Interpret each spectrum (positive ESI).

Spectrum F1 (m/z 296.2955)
(43.0573, 206)
(55.0559, 481)
(57.0719, 467)
(69.0714, 718) (C5H9+)
(71.0873, 203)
(81.0703, 344) (C6H9+)
(83.0864, 586) (C6H11+)
(93.0710, 274) (C7H9+)
(95.0861, 475) (C7H11+)
(97.1019, 507) (C7H13+ loss of C12H25NO)
(100.0765, 187) (C5H10NO+ loss of C14H28)
(107.0850, 229) (C8H11+ loss of C11H27NO)
(109.1020, 270) (C8H13+ loss of C11H25NO)
(111.0802, 197) (C7H11O+ loss of C12H27N)
(111.1165, 328) (C8H15+ loss of C11H23NO)
(121.1016, 293) (C9H13+ loss of C10H25NO)
(125.0970, 277) (C8H13O+ loss of C11H25N)
(135.1171, 287) (C10H15+ loss of C9H23NO)
(149.1335, 206) (C11H17+ loss of C8H21NO)
(261.2584, 467) (C19H33+ loss of H2O + NH3)
(279.2689, 627) (C19H35O+ loss of NH3)
(296.2928, 1000) (C19H38NO+ precursor)
-> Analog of FA 22:1 amide; mass difference -42.0470, -C3H6. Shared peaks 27, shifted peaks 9. Ion C19H38NO+, neutral C19H37NO. Most simply C3H6 fewer (shorter chain), position undetermined. Treat the relationship as a lead only. Eluted at 546 s.

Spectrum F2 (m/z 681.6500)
(100.1127, 49) (C6H14N+)
(364.3547, 99) (C24H46NO+)
(381.3852, 388) (C24H49N2O+)
(645.5798, 68)
(645.6252, 1000) (C42H81N2O2+ loss of 2 H2O)
(646.6270, 66)
(663.6425, 330) (C42H83N2O3+ loss of H2O)
(664.5074, 42)
(681.6482, 464) (C42H85N2O4+ precursor)
-> Likely formula C42H84N2O4 ([M+H]+, ion C42H85N2O4+). Class: Fatty Acyls. Eluted at 547 s.
Structure candidates for C42H84N2O4 [M+H]+, most likely first: CCCCCCC(O)CCCCCCCCCCC(=O)NCCCCCCNC(=O)CCCCCCCCCCC(O)CCCCCC 30%; CCCCCCCCC(O)CCCCCCCCC(=O)NCCCCCCNC(=O)CCCCCCCCC(O)CCCCCCCC 5%; other 65%

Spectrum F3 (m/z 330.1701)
(77.0389, 160) (C6H5+)
(79.0560, 94)
(91.0554, 292) (C7H7+)
(103.0558, 150) (C8H7+)
(105.0706, 764)
(107.0492, 704) (C7H7O+)
(115.0553, 171) (C9H7+)
(117.0722, 94)
(119.0843, 79) (C9H11+)
(121.0652, 291) (C8H9O+)
(131.0525, 109)
(131.0835, 167)
(133.0651, 1000) (C9H9O+ loss of C10H15NO3)
(135.0802, 142)
(145.0658, 182) (C10H9O+ loss of C9H15NO3)
(147.0811, 142) (C10H11O+ loss of C9H13NO3)
(159.0836, 163)
(163.0761, 624) (C10H11O2+ loss of C9H13NO2)
(171.0799, 75) (C12H11O+ loss of C7H13NO3)
(177.0921, 157)
(189.0928, 203) (C12H13O2+ loss of C7H11NO2)
(330.1739, 117) (C19H24NO4+ precursor)
-> Formula C19H20O4, ion [M+NH4]+. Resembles 2,2`-{Methylenebis[(4,1-phenylene)oxymethylene]}bis(oxirane) (c1cc(OCC2CO2)ccc1Cc1ccc(OCC2CO2)cc1) but not peak for peak; possibly an isomer. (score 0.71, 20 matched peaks). Eluted at 547 s.

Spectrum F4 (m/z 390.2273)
(91.0559, 86) (C7H7+)
(103.0555, 43) (C8H7+)
(105.0706, 315) (C8H9+)
(107.0502, 435) (C7H7O+)
(119.0850, 64) (C9H11+)
(121.0648, 159) (C8H9O+)
(131.0496, 54) (C9H7O+)
(133.0650, 1000) (C9H9O+)
(135.0803, 36)
(145.0640, 137) (C10H9O+)
(147.0811, 352) (C10H11O+)
(155.0716, 88) (C8H11O3+)
(159.0828, 61)
(163.0759, 413) (C10H11O2+)
(165.0908, 64) (C10H13O2+)
(173.0816, 134) (C8H13O4+)
(181.0871, 264) (C10H13O3+)
(207.1028, 103) (C12H15O3+ loss of C10H17NO2)
(223.1346, 51) (C13H19O3+ loss of C9H13NO2)
(249.1566, 33)
(313.1439, 65) (C19H21O4+ loss of C3H11NO)
(373.1849, 316)
-> Ion formula C22H32NO5+; adduct and structure open. Eluted at 547 s.

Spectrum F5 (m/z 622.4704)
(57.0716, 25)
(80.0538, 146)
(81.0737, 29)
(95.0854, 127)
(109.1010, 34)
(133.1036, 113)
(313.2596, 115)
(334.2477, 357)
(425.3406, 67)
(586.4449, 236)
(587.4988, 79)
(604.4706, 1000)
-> Unassigned. Eluted at 548 s.

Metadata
Source given for the study: unidentified soil organisms
Mass spectrometer: TripleTOF 5600
Method: positive mode, TripleTOF 5600
Material: soil
Title: Nitrogen deposition soil samples
